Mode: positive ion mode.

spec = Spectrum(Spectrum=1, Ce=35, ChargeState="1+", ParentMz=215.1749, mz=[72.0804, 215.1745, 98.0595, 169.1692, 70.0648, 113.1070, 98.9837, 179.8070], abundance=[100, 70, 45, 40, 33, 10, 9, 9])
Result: Likely formula C11H22N2O2 ([M+H]+, ion C11H23N2O2+). Class: Carboxylic acids and derivatives. Retention 3.7 min.
Peak assignments: m/z 215.1745 C11H23N2O2+ (precursor) | m/z 169.1692 C10H21N2+ (CH2O2 lost) | m/z 113.1070 C6H13N2+ | m/z 98.0595 C5H8NO+ | m/z 72.0804 C4H10N+ | m/z 70.0648 C4H8N+
Possible structures for C11H22N2O2 [M+H]+ (probability): 4-methyl-2-(piperidin-1-ylamino)pentanoic acid, CC(C)CC(NN1CCCCC1)C(=O)O, p=0.19 | CC(C)CC(C=O)NC(=O)C(N)C(C)C, p=0.04 | 3-methyl-2-[(1-methylpiperidin-4-yl)amino]butanoic acid, CC(C)C(NC1CCN(C)CC1)C(=O)O, p=0.03 | other, p=0.74

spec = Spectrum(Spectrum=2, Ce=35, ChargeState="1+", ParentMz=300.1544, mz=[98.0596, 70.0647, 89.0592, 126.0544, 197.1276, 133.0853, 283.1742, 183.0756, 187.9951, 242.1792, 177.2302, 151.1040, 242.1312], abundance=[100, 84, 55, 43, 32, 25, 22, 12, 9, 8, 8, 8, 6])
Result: Likely formula C13H21N3O5 ([M+H]+, ion C13H22N3O5+). Class: Carboxylic acids and derivatives. Retention 3.7 min.
Peak assignments: m/z 197.1276 C10H17N2O2+ | m/z 183.0756 C8H11N2O3+ | m/z 133.0853 C6H13O3+ | m/z 126.0544 C6H8NO2+ | m/z 98.0596 C5H8NO+ | m/z 89.0592 C4H9O2+ | m/z 70.0647 C4H8N+
Possible structures for C13H21N3O5 [M+H]+ (probability): CC(C)C(NC(=O)C1CCCN1C=O)C(=O)NCC(=O)O (in silico), p=0.14 | CC(C)C(NC(=O)CNC(=O)C1CCCN1C=O)C(=O)O (in silico), p=0.07 | other, p=0.79

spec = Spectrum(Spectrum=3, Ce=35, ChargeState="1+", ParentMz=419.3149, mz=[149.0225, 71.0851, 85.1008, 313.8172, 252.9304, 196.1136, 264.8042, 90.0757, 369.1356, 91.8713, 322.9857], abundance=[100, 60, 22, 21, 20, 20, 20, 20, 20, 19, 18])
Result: Likely formula C26H42O4 ([M+H]+, ion C26H43O4+). Class: Benzene and substituted derivatives. Retention 3.7 min.
Peak assignments: m/z 149.0225 C8H5O3+ | m/z 85.1008 C6H13+ | m/z 71.0851 C5H11+
Possible structures for C26H42O4 [M+H]+ (probability): Maxacalcitol, C=C1C(=CC=C2CCCC3(C)C2CCC3C(C)OCCC(C)(C)O)CC(O)CC1O, p=0.30 | other, p=0.70

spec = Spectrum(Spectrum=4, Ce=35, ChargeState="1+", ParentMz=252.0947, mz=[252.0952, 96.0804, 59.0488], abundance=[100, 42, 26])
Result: The ion is C9H15N3NaO4+. Another ion of the same compound would help confirm this. Retention 3.7 min.
Peak assignments: m/z 252.0952 C9H15N3NaO4+ (precursor) | m/z 96.0804 C6H10N+ | m/z 59.0488 C3H7O+

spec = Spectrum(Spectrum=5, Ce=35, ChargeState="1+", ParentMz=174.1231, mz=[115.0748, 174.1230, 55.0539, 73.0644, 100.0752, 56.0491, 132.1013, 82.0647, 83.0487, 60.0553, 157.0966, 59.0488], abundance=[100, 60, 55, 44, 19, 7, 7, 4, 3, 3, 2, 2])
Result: Likely formula C7H15N3O2 ([M+H]+, ion C7H16N3O2+). Retention 3.7 min.
Peak assignments: m/z 174.1230 C7H16N3O2+ (precursor) | m/z 132.1013 C6H14NO2+ (CH2N2 lost) | m/z 115.0748 C6H11O2+ (CH5N3 lost) | m/z 100.0752 C5H10NO+ (C2H6N2O lost) | m/z 73.0644 C4H9O+ | m/z 56.0491 C3H6N+ | m/z 55.0539 C4H7+

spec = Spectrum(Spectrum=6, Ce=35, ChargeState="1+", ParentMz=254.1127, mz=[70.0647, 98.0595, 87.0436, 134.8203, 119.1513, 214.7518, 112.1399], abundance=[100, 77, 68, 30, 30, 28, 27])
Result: The ion is C11H16N3O4+. Retention 3.7 min.
Peak assignments: m/z 98.0595 C5H8NO+ | m/z 87.0436 C4H7O2+ | m/z 70.0647 C4H8N+

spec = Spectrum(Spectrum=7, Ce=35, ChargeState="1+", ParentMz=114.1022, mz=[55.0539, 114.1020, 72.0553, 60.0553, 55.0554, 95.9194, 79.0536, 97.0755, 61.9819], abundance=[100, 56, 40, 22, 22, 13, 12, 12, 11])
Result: Likely formula C5H11N3 ([M+H]+, ion C5H12N3+). Class: Organonitrogen compounds. Retention 3.8 min.
Peak assignments: m/z 114.1020 C5H12N3+ (precursor) | m/z 97.0755 C5H9N2+ (NH3 lost) | m/z 55.0539 C4H7+ (CH5N3 lost)
Possible structures for C5H11N3 [M+H]+ (probability): 2-but-3-enylguanidine, C=CCCN=C(N)N, p=0.34 | 2-(cyclopropylmethyl)guanidine, NC(N)=NCC1CC1, p=0.05 | other, p=0.61

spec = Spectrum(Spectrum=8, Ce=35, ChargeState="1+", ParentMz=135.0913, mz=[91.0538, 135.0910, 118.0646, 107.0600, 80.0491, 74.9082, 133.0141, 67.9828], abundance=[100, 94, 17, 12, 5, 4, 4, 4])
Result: The ion is C8H11N2+. Class: Benzene and substituted derivatives. Retention 3.8 min.
Peak assignments: m/z 135.0910 C8H11N2+ (precursor) | m/z 118.0646 C8H8N+ (NH3 lost) | m/z 107.0600 C6H7N2+ (C2H4 lost) | m/z 91.0538 C7H7+ (CH4N2 lost) | m/z 80.0491 C5H6N+ (C3H5N lost)

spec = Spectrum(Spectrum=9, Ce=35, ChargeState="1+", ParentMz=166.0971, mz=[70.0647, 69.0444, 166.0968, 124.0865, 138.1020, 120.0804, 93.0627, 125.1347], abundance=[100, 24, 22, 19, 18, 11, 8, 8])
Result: The ion is C8H12N3O+. Retention 3.8 min.
Peak assignments: m/z 166.0968 C8H12N3O+ (precursor) | m/z 138.1020 C7H12N3+ (CO lost) | m/z 124.0865 C6H10N3+ (C2H2O lost) | m/z 70.0647 C4H8N+ (C4H4N2O lost) | m/z 69.0444 C3H5N2+ (C5H7NO lost)

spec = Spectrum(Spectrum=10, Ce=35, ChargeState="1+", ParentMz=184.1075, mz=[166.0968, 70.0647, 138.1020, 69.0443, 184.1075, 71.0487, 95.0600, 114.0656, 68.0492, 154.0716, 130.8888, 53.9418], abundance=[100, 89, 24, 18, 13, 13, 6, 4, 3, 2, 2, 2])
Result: The ion is C8H14N3O2+. Retention 3.8 min.
Peak assignments: m/z 184.1075 C8H14N3O2+ (precursor) | m/z 166.0968 C8H12N3O+ (H2O lost) | m/z 138.1020 C7H12N3+ (CH2O2 lost) | m/z 95.0600 C5H7N2+ (C3H7NO2 lost) | m/z 71.0487 C4H7O+ | m/z 70.0647 C4H8N+ | m/z 69.0443 C3H5N2+

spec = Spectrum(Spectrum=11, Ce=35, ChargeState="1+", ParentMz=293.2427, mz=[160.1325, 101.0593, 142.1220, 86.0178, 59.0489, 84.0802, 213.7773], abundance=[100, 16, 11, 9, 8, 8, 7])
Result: [M+H]+ of C14H32N2O4: Edetol, CC(O)CN(CCN(CC(C)O)CC(C)O)CC(C)O. Class: Organonitrogen compounds. Retention 3.8 min.
Peak assignments: m/z 160.1325 C8H18NO2+ (piece *CCN(CC(C)O)CC(C)O) | m/z 142.1220 C8H16NO+ | m/z 101.0593 C5H9O2+ | m/z 84.0802 C5H10N+ | m/z 59.0489 C3H7O+
Possible structures for C14H32N2O4 [M+H]+ (probability): Edetol, CC(O)CN(CCN(CC(C)O)CC(C)O)CC(C)O, p=0.93 | other, p=0.07

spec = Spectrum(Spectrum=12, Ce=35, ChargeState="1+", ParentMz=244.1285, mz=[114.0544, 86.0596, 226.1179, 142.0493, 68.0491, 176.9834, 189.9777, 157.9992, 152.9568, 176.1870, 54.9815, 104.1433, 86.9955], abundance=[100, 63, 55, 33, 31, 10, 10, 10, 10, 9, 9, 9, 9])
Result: The ion is C10H18N3O4+. Class: Carboxylic acids and derivatives. Retention 3.9 min.
Peak assignments: m/z 226.1179 C10H16N3O3+ (H2O lost) | m/z 142.0493 C6H8NO3+ | m/z 114.0544 C5H8NO2+ | m/z 86.0596 C4H8NO+ | m/z 68.0491 C4H6N+

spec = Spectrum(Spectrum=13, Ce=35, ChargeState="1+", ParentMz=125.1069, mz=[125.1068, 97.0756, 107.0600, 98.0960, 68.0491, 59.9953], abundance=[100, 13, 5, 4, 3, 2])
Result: The ion is C7H13N2+. Retention 3.9 min.
Peak assignments: m/z 125.1068 C7H13N2+ (precursor) | m/z 98.0960 C6H12N+ (HCN lost) | m/z 97.0756 C5H9N2+ (C2H4 lost) | m/z 68.0491 C4H6N+ (C3H7N lost)

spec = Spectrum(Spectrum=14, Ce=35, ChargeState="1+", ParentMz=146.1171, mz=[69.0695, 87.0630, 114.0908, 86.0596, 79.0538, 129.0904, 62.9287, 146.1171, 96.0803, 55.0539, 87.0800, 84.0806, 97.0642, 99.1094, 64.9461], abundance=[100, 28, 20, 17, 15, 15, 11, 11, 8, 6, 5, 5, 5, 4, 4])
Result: The ion is C7H16NO2+. Retention 3.9 min.
Peak assignments: m/z 146.1171 C7H16NO2+ (precursor) | m/z 129.0904 C7H13O2+ (NH3 lost) | m/z 114.0908 C6H12NO+ (CH4O lost) | m/z 97.0642 C6H9O+ (CH7NO lost) | m/z 96.0803 C6H10N+ (CH6O2 lost) | m/z 87.0800 C5H11O+ (C2H5NO lost) | m/z 86.0596 C4H8NO+ (C3H8O lost) | m/z 84.0806 C5H10N+ (C2H6O2 lost) | m/z 79.0538 C6H7+ (CH9NO2 lost) | m/z 69.0695 C5H9+ (C2H7NO2 lost) | m/z 55.0539 C4H7+ (C3H9NO2 lost)

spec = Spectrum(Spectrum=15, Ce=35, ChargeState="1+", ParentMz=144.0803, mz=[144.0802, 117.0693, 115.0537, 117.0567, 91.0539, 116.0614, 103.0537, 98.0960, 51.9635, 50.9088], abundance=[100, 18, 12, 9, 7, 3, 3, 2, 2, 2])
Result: The ion is C10H10N+. Retention 4.0 min.
Peak assignments: m/z 144.0802 C10H10N+ (precursor) | m/z 117.0693 C9H9+ (HCN lost) | m/z 117.0567 C8H7N+• | m/z 116.0614 C9H8+• | m/z 115.0537 C9H7+ (CH3N lost) | m/z 103.0537 C8H7+ (C2H3N lost) | m/z 91.0539 C7H7+ (C3H3N lost)

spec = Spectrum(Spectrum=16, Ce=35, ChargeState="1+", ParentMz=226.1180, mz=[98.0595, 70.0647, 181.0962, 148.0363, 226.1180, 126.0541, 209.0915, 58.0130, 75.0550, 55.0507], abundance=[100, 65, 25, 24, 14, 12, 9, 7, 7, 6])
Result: Likely formula C10H15N3O3 ([M+H]+, ion C10H16N3O3+). Class: Carboxylic acids and derivatives. Retention 4.0 min.
Peak assignments: m/z 226.1180 C10H16N3O3+ (precursor) | m/z 209.0915 C10H13N2O3+ (NH3 lost) | m/z 181.0962 C9H13N2O2+ (CH3NO lost) | m/z 126.0541 C6H8NO2+ | m/z 98.0595 C5H8NO+ | m/z 75.0550 C2H7N2O+ | m/z 70.0647 C4H8N+

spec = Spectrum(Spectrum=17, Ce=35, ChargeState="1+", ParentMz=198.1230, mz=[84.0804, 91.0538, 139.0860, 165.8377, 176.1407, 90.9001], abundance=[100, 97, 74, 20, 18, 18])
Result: The ion is C9H16N3O2+. Retention 4.0 min.
Peak assignments: m/z 139.0860 C7H11N2O+ (C2H5NO lost) | m/z 91.0538 C7H7+ | m/z 84.0804 C5H10N+

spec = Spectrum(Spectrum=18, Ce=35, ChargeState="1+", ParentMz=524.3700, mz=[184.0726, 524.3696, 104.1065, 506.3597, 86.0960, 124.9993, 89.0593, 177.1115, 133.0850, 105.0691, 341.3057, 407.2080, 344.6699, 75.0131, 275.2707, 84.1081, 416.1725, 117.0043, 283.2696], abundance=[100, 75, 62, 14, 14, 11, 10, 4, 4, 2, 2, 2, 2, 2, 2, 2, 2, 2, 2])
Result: lysophosphatidylcholine; LPC 18:0; C26H54NO7P; [M+H]+. The spectrum gives chain length, not branching or attachment site. Retention 4.0 min.
Peak assignments: m/z 524.3696 C26H55NO7P+ (precursor) | m/z 506.3597 C26H53NO6P+ (H2O lost) | m/z 184.0726 C5H15NO4P+ | m/z 124.9993 C2H6O4P+ | m/z 104.1065 C5H14NO+ | m/z 86.0960 C5H12N+

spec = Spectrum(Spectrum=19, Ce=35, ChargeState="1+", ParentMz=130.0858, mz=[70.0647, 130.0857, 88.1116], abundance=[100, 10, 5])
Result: The ion is C6H12NO2+. Retention 4.1 min.
Peak assignments: m/z 130.0857 C6H12NO2+ (precursor) | m/z 70.0647 C4H8N+ (C2H4O2 lost)
Possible structures for C6H11NO2 [M+H]+ (probability): O=C(O)CC1CCCN1, p=0.26 | Methyl D-prolinate, COC(=O)C1CCCN1, p=0.05 | other, p=0.69

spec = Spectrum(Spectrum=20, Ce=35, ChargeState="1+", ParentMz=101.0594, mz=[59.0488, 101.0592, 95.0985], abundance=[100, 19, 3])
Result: The ion is C5H9O2+. May be an in-source fragment. Retention 4.1 min.
Peak assignments: m/z 101.0592 C5H9O2+ (precursor) | m/z 59.0488 C3H7O+ (C2H2O lost)

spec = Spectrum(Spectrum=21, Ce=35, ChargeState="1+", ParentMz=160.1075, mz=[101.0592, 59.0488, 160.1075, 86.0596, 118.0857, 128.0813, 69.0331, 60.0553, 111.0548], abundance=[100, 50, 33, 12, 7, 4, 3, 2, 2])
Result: The ion is C6H14N3O2+. Class: Carboxylic acids and derivatives. Retention 4.1 min.
Peak assignments: m/z 160.1075 C6H14N3O2+ (precursor) | m/z 118.0857 C5H12NO2+ (CH2N2 lost) | m/z 101.0592 C5H9O2+ (CH5N3 lost) | m/z 86.0596 C4H8NO+ (C2H6N2O lost) | m/z 59.0488 C3H7O+

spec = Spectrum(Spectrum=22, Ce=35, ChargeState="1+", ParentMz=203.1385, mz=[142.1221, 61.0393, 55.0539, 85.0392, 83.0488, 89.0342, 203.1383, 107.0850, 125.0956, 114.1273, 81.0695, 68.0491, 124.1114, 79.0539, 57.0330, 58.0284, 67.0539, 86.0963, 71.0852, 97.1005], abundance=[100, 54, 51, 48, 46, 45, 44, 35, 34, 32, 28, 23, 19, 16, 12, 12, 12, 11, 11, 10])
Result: Likely formula C9H18N2O3 ([M+H]+, ion C9H19N2O3+). Retention 4.1 min.
Peak assignments: m/z 203.1383 C9H19N2O3+ (precursor) | m/z 142.1221 C8H16NO+ (CH3NO2 lost) | m/z 125.0956 C8H13O+ (CH6N2O2 lost) | m/z 124.1114 C8H14N+ (CH5NO3 lost) | m/z 114.1273 C7H16N+ (C2H3NO3 lost) | m/z 107.0850 C8H11+ (CH8N2O3 lost) | m/z 97.1005 C7H13+ | m/z 89.0342 C2H5N2O2+ | m/z 86.0963 C5H12N+ | m/z 85.0392 C3H5N2O+ | m/z 83.0488 C5H7O+ | m/z 81.0695 C6H9+ | m/z 79.0539 C6H7+ | m/z 71.0852 C5H11+ | m/z 68.0491 C4H6N+ | m/z 67.0539 C5H7+ | m/z 58.0284 C2H4NO+ | m/z 57.0330 C3H5O+ | m/z 55.0539 C4H7+

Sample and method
Sample origin: Homo sapiens
MS platform: Obitrap ID-X Tribrid
Run details: clinical group: deceased body donor; decomposition stage: Fresh; material: tibial bone; method: HILIC, positive ESI, metabolomics; time: 2-10 days (fresh, pre-placement)
Data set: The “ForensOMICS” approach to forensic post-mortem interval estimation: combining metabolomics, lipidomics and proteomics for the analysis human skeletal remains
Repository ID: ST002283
